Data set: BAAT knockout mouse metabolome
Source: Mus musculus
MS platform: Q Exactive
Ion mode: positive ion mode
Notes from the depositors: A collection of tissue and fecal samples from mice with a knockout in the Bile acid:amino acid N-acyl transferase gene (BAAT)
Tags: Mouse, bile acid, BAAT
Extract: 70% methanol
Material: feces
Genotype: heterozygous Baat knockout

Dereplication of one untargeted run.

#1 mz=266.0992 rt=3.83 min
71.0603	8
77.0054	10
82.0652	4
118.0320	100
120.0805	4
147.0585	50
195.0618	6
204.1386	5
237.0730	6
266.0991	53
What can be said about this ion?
C9H20N3O2S2+; most likely C9H19N3O2S2 as [M+H]+. No structure assigned. Likely class: Carboxylic acids and derivatives. Estimated probability 0.95.
Possible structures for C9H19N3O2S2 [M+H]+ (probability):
  CC(=O)NCCSSCCNC(=O)CCN (in silico) 0.21
  other 0.79

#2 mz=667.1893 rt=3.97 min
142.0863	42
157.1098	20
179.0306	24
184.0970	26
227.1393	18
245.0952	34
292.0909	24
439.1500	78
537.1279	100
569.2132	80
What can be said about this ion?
Formula only (level 4): C30H28F2N8O6S, [M+H]+.

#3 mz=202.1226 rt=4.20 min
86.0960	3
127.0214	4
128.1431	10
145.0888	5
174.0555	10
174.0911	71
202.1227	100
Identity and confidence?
Ion formula C13H16NO+; adduct and structure open. May be an in-source fragment. Estimated probability 0.99.

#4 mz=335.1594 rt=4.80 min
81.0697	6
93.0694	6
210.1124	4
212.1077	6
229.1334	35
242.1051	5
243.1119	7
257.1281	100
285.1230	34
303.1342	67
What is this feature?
C17H23N2O5+; most likely C17H22N2O5 as [M+H]+. No structure assigned. Estimated probability 0.95.

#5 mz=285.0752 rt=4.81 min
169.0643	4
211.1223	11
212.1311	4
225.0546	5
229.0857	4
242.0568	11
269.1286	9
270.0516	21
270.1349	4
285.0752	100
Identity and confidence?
Ion formula C16H13O5+; adduct and structure open. Estimated probability 0.99.

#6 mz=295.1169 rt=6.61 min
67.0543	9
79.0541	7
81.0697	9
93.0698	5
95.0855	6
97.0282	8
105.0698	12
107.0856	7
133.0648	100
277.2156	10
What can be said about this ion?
Ion formula C15H19O6+; adduct and structure open. Estimated probability 1.00.

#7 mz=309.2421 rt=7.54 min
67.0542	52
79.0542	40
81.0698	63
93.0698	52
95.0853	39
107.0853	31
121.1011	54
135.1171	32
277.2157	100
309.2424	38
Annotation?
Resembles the [M+H]+ spectrum of FA 18:3;O (m/z 295.2268); the precursor differs by +CH2. Likely C19H32O3, observed as [M+H]+. Suggests one more CH2 (methylated form or homolog). Treat the relationship as a lead only.

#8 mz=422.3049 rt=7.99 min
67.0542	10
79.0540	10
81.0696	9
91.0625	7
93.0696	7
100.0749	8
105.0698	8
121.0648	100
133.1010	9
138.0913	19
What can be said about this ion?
C28H40NO2+; most likely C28H39NO2 as [M+H]+. No structure assigned. Estimated probability 0.82.
